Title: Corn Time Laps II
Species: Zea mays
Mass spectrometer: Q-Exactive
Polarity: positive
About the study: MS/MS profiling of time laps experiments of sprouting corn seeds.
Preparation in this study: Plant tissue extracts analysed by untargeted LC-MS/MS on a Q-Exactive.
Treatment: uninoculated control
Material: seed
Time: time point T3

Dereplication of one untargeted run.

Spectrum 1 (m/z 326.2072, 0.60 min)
> (86.0965,18.2) "C5H12N+"
> (98.0601,6.9) "C5H8NO+"
> (116.0706,18.9) "C5H10NO2+"
> (126.0550,4.6) "C6H8NO2+"
> (183.1492,40.6) "C10H19N2O+"
> (211.1442,40.8) "C11H19N2O2+"
> (213.1234,100.0) "C10H17N2O3+"
> (326.2072,11.4) "precursor"
Annotation: Ion C16H28N3O4+, likely [M+H]+ of C16H27N3O4; structure open. Likely class: Polypeptides. (p = 0.98).
Candidates for C16H27N3O4 [M+H]+, with the chance of each: Ile-Pro-Pro, CCC(C)C(N)C(=O)N1CCCC1C(=O)N1CCCC1C(=O)O: 0.47; Leu-Pro-Pro, CC(C)CC(N)C(=O)N1CCCC1C(=O)N1CCCC1C(=O)O: 0.32; other: 0.21

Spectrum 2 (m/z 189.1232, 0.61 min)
> (86.0964,100.0) "C5H12N+"
> (132.1018,64.5) "C6H14NO2+"
> (143.1178,41.0) "C7H15N2O+"
Annotation: Ion C8H17N2O3+, likely [M+H]+ of C8H16N2O3; structure open. Likely class: Carboxylic acids and derivatives. (p = 0.98).
Candidates for C8H16N2O3 [M+H]+, with the chance of each: Gly-Ile, CCC(C)C(NC(=O)CN)C(=O)O: 0.16; Gly-Leu, CC(C)CC(NC(=O)CN)C(=O)O: 0.12; other: 0.72

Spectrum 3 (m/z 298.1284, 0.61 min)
> (91.0542,9.6) "C7H7+"
> (120.0808,33.5) "C8H10N+"
> (130.0651,11.2) "C9H8N+"
> (131.0578,15.1)
> (132.0807,17.4) "C9H10N+"
> (144.0807,9.6) "C10H10N+"
> (156.0809,13.4) "C11H10N+"
> (166.0863,7.9) "C9H12NO2+"
> (198.0913,11.3) "C13H12NO+"
> (216.1020,18.8) "C13H14NO2+"
> (234.1125,100.0) "C13H16NO3+"
> (252.1229,13.6) "C13H18NO4+"
> (262.1071,78.9) "C14H16NO4+"
> (280.1175,95.8) "C14H18NO5+"
Annotation: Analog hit: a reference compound | O=CC(NC(Cc1ccccc1)C(=O)O)C(O)C(O)C(O)CO | [M+H]+ | delta -30.0106 | -CH2O. Likely C14H19NO6, observed as [M+H]+. The link is tentative.

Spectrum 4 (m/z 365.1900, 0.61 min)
> (122.0599,10.9) "C7H8NO+"
> (147.0763,5.4) "C5H11N2O3+"
> (150.0913,20.8) "C9H12NO+"
> (154.0862,5.1) "C8H12NO2+"
> (182.0813,8.8) "C9H12NO3+"
> (203.1391,10.0) "C9H19N2O3+"
> (210.1124,5.2)
> (216.1231,9.3) "C10H18NO4+"
> (230.1022,4.7) "C10H16NO5+"
> (235.1439,9.6) "C13H19N2O2+"
> (281.1491,100.0) "C14H21N2O4+"
> (311.1593,12.8) "C15H23N2O5+"
> (329.1703,27.3) "C15H25N2O6+"
> (347.1812,6.9) "C15H27N2O7+"
Annotation: Ion C15H29N2O8+, likely [M+H]+ of C15H28N2O8; structure open. (p = 0.96)

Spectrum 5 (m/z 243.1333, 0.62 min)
> (83.0605,10.1) "C4H7N2+"
> (84.0445,68.3) "C4H6NO+"
> (86.0965,100.0) "C5H12N+"
> (129.0658,8.0) "C5H9N2O2+"
> (132.1019,64.7) "C6H14NO2+"
> (141.0658,7.3) "C6H9N2O2+"
> (197.1286,57.5) "C10H17N2O2+"
> (198.1123,3.0)
> (243.1332,10.6) "precursor"
Annotation: Composition C11H19N2O4+; not identified further. Likely class: Carboxylic acids and derivatives. (p = 1.00)

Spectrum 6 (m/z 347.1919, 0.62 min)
> (84.0445,8.7) "C4H6NO+"
> (86.0965,26.2) "C5H12N+"
> (105.0659,100.0) "C3H9N2O2+"
> (132.1019,9.8) "C6H14NO2+"
> (164.0343,12.8) "C8H6NO3+"
> (181.0608,36.4) "C8H9N2O3+"
> (197.1285,7.6) "C10H17N2O2+"
> (199.0713,13.4) "C8H11N2O4+"
> (216.0981,78.5) "C8H14N3O4+"
> (242.1499,8.8) "C11H20N3O3+"
> (243.1338,9.8) "C11H19N2O4+"
> (281.1491,17.3)
> (283.1285,12.6) "C13H19N2O5+"
> (329.1784,6.2)
Annotation: Ion C14H27N4O6+, likely [M+H]+ of C14H26N4O6; structure open. Likely class: Carboxylic acids and derivatives. (p = 1.00)

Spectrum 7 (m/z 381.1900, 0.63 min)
> (86.0965,8.9) "C5H12N+"
> (132.1019,6.7) "C6H14NO2+"
> (138.0549,4.3) "C7H8NO2+"
> (173.1285,9.9) "C8H17N2O2+"
> (183.1128,3.5)
> (201.1233,15.4) "C9H17N2O3+"
> (210.1125,10.6)
> (219.1340,9.1) "C9H19N2O4+"
> (251.1387,6.2) "C13H19N2O3+"
> (281.1489,3.9)
> (297.1439,100.0) "C14H21N2O5+"
> (327.1549,12.0) "C15H23N2O6+"
> (345.1660,8.6) "C15H25N2O7+"
> (363.1762,5.0) "C15H27N2O8+"
Annotation: Ion C15H29N2O9+, likely [M+H]+ of C15H28N2O9; structure open. Likely class: Carboxylic acids and derivatives. (p = 0.92)

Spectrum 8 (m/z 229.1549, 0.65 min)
> (86.0965,63.9) "C5H12N+"
> (116.0705,100.0) "C5H10NO2+"
> (229.1547,19.9) "precursor"
Annotation: Composition C11H21N2O3+; not identified further. Likely class: Carboxylic acids and derivatives. May be an in-source fragment. (p = 1.00)

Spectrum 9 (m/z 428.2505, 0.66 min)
> (86.0965,36.5) "C5H12N+"
> (116.0706,37.7) "C5H10NO2+"
> (141.1022,47.3) "C7H13N2O+"
> (147.0764,58.1) "C5H11N2O3+"
> (169.0972,51.1) "C8H13N2O2+"
> (171.1492,100.0) "C9H19N2O+"
> (195.0765,75.9) "C9H11N2O3+"
> (196.0603,69.9)
> (199.1442,73.2) "C10H19N2O2+"
> (212.1030,44.2) "C9H14N3O3+"
> (213.0870,56.7) "C9H13N2O4+"
> (230.1136,70.7) "C9H16N3O4+"
> (313.1863,48.5) "C14H25N4O4+"
> (428.2500,55.4) "precursor"
Annotation: Ion C19H34N5O6+, likely [M+H]+ of C19H33N5O6; structure open. (p = 0.99)

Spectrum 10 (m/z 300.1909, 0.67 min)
> (86.0965,14.0) "C5H12N+"
> (183.1493,12.1) "C10H19N2O+"
> (187.1077,100.0) "C8H15N2O3+"
> (211.1441,10.6) "C11H19N2O2+"
> (300.1911,13.5) "precursor"
Annotation: Ion C14H26N3O4+, likely [M+H]+ of C14H25N3O4; structure open. (p = 0.96)

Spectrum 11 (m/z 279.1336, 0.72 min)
> (91.0542,5.6) "C7H7+"
> (114.0550,3.8)
> (116.0706,100.0) "C5H10NO2+"
> (119.0491,6.8) "C8H7O+"
> (136.0757,97.9) "C8H10NO+"
> (147.0440,4.1) "C9H7O2+"
> (262.1071,4.1) "C14H16NO4+"
> (279.1334,16.6) "precursor"
Annotation: Composition C14H19N2O4+; not identified further. Likely class: Carboxylic acids and derivatives. May be an in-source fragment. (p = 1.00)

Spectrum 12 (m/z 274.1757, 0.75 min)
> (84.0444,15.6) "C4H6NO+"
> (86.0965,74.8) "C5H12N+"
> (104.0706,5.6) "C4H10NO2+"
> (116.0705,3.2)
> (129.1021,18.5) "C6H13N2O+"
> (131.1178,4.7) "C6H15N2O+"
> (143.1179,42.0) "C7H15N2O+"
> (144.0655,88.9) "C6H10NO3+"
> (157.0973,4.8) "C7H13N2O2+"
> (157.1336,10.9) "C8H17N2O+"
> (161.0921,100.0) "C6H13N2O3+"
> (171.1127,14.3) "C8H15N2O2+"
> (257.1493,8.8) "C12H21N2O4+"
> (274.1757,17.5) "precursor"
Annotation: Ion C12H24N3O4+, likely [M+H]+ of C12H23N3O4; structure open. Likely class: Carboxylic acids and derivatives. (p = 0.97).
Candidates for C12H23N3O4 [M+H]+, with the chance of each: COC(=O)C(CCC(N)=O)NC(=O)C(N)CC(C)C (in silico): 0.13; CCC(C)C(N)C(=O)NC(CCC(N)=O)C(=O)OC (in silico): 0.05; other: 0.82

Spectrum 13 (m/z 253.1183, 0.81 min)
> (87.0553,3.7) "C3H7N2O+"
> (120.0807,82.3) "C8H10N+"
> (162.0913,4.4) "C10H12NO+"
> (166.0862,100.0) "C9H12NO2+"
> (207.1128,25.8) "C11H15N2O2+"
> (235.1075,5.8) "C12H15N2O3+"
> (253.1180,15.8) "precursor"
Annotation: Formula C12H16N2O4, ion [M+H]+. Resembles Ser-phe (NC(CO)C(=O)NC(Cc1ccccc1)C(=O)O) but not peak for peak; possibly an isomer.

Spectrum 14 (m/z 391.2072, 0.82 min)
> (86.0965,10.3) "C5H12N+"
> (116.0706,18.9) "C5H10NO2+"
> (164.1070,24.1) "C10H14NO+"
> (194.0813,6.7) "C10H12NO3+"
> (194.1173,6.2) "C11H16NO2+"
> (210.1125,5.5) "C11H16NO3+"
> (212.1282,12.8) "C11H18NO3+"
> (229.1547,12.1) "C11H21N2O3+"
> (230.1387,60.5) "C11H20NO4+"
> (242.1021,6.8) "C11H16NO5+"
> (307.1645,100.0) "C16H23N2O4+"
> (337.1756,8.1) "C17H25N2O5+"
> (355.1865,71.8) "C17H27N2O6+"
> (373.1967,17.1) "C17H29N2O7+"
Annotation: Ion C17H31N2O8+, likely [M+H]+ of C17H30N2O8; structure open. Likely class: Carboxylic acids and derivatives. (p = 0.99).
Candidates for C17H30N2O8 [M+H]+, with the chance of each: CC(C)CC(NCC(=O)C(O)C(O)C(O)CO)C(=O)N1CCCC1C(=O)O (in silico): 0.15; other: 0.85

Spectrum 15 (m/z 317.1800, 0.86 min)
> (83.0605,21.1) "C4H7N2+"
> (84.0445,17.8) "C4H6NO+"
> (86.0965,100.0) "C5H12N+"
> (129.0658,15.3) "C5H9N2O2+"
> (132.1019,62.3) "C6H14NO2+"
> (140.0818,21.6) "C6H10N3O+"
> (141.0659,25.5) "C6H9N2O2+"
> (143.1179,23.6) "C7H15N2O+"
> (168.0768,29.6) "C7H10N3O2+"
> (169.0608,30.8) "C7H9N2O3+"
> (186.0873,42.9) "C7H12N3O3+"
> (189.1233,35.4) "C8H17N2O3+"
> (254.1498,19.4) "C12H20N3O3+"
> (299.1708,48.9) "C13H23N4O4+"
Annotation: Ion C13H25N4O5+, likely [M+H]+ of C13H24N4O5; structure open. (p = 0.99)

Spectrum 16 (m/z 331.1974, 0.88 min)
> (84.0445,12.3) "C4H6NO+"
> (86.0965,36.1) "C5H12N+"
> (89.0710,100.0) "C3H9N2O+"
> (132.1019,26.6) "C6H14NO2+"
> (147.0765,22.4) "C5H11N2O3+"
> (154.0976,17.3) "C7H12N3O+"
> (155.0816,18.0) "C7H11N2O2+"
> (166.0500,38.3) "C8H8NO3+"
> (183.0765,74.5) "C8H11N2O3+"
> (197.1285,13.0) "C10H17N2O2+"
> (200.1030,90.9) "C8H14N3O3+"
> (242.1500,15.6) "C11H20N3O3+"
> (243.1339,13.4) "C11H19N2O4+"
> (313.1865,16.1) "C14H25N4O4+"
Annotation: Level 4: C14H26N4O5 | [M+H]+.

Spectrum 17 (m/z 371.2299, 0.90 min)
> (86.0965,92.0) "C5H12N+"
> (141.1022,85.7) "C7H13N2O+"
> (169.0972,100.0) "C8H13N2O2+"
> (183.1493,54.6) "C10H19N2O+"
> (203.1392,19.8) "C9H19N2O3+"
> (211.1443,25.5) "C11H19N2O2+"
> (254.1861,3.7)
> (282.1808,25.1) "C14H24N3O3+"
> (300.1911,31.8) "C14H26N3O4+"
> (371.2292,26.6) "precursor"
Annotation: Ion C17H31N4O5+, likely [M+H]+ of C17H30N4O5; structure open. Likely class: Polypeptides. (p = 1.00).
Candidates for C17H30N4O5 [M+H]+, with the chance of each: CC(C)CC(NC(=O)C1CCCN1C(=O)C(C)N)C(=O)NC(C)C(=O)O (in silico): 0.16; other: 0.84

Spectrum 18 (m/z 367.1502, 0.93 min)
> (130.0652,23.0) "C9H8N+"
> (132.0808,15.0) "C9H10N+"
> (144.0809,32.9) "C10H10N+"
> (146.0600,40.1) "C9H8NO+"
> (156.0809,34.8) "C11H10N+"
> (188.0706,80.9) "C11H10NO2+"
> (202.0862,19.3) "C12H12NO2+"
> (218.0660,15.1) "C8H12NO6+"
> (229.0972,100.0) "C13H13N2O2+"
> (258.1123,24.8) "C15H16NO3+"
> (276.1227,26.3) "C15H18NO4+"
> (331.1284,19.1)
> (332.1125,51.9) "C17H18NO6+"
> (349.1397,49.9)
Annotation: Level 3: C17H22N2O7 | [M+H]+ | 1-beta-D-Glucopyranosyl-L-tryptophan or isomer | NC(Cc1cn(C2OC(CO)C(O)C(O)C2O)c2ccccc12)C(=O)O. Belongs to Nucleosides, nucleotides, and analogues > Nucleoside and nucleotide analogues.

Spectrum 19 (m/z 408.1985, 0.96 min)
> (86.0965,26.2) "C5H12N+"
> (96.0444,17.4) "C5H6NO+"
> (129.0658,15.7) "C5H9N2O2+"
> (132.1019,21.2) "C6H14NO2+"
> (141.1022,20.9) "C7H13N2O+"
> (166.0864,55.6) "C9H12NO2+"
> (183.1128,28.2) "C9H15N2O2+"
> (187.1077,31.7) "C8H15N2O3+"
> (211.1077,14.7) "C10H15N2O3+"
> (212.0918,73.5) "C10H14NO4+"
> (229.1183,100.0) "C10H17N2O4+"
> (246.1448,29.2) "C10H20N3O4+"
> (271.1286,28.3) "C12H19N2O5+"
> (288.1549,42.8) "C12H22N3O5+"
Annotation: Ion C16H30N3O9+, likely [M+H]+ of C16H29N3O9; structure open. (p = 1.00).
Candidates for C16H29N3O9 [M+H]+, with the chance of each: CC(C)CC(NC(=O)C(N)CC(=O)NC1OC(CO)C(O)C(O)C1O)C(=O)O (in silico): 0.11; CCC(C)C(NC(=O)C(N)CC(=O)NC1OC(CO)C(O)C(O)C1O)C(=O)O (in silico): 0.04; other: 0.85

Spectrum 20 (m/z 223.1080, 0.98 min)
> (120.0808,100.0) "C8H10N+ phenylalanine immonium"
> (166.0863,53.7) "C9H12NO2+ from *NC(Cc1ccccc1)C(=O)O"
> (177.1022,19.2) "C10H13N2O+"
Annotation: C11H14N2O3, seen as [M+H]+. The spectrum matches Glycyl-L-phenylalanine, NCC(=O)NC(Cc1ccccc1)C(=O)O (MSI level 2).
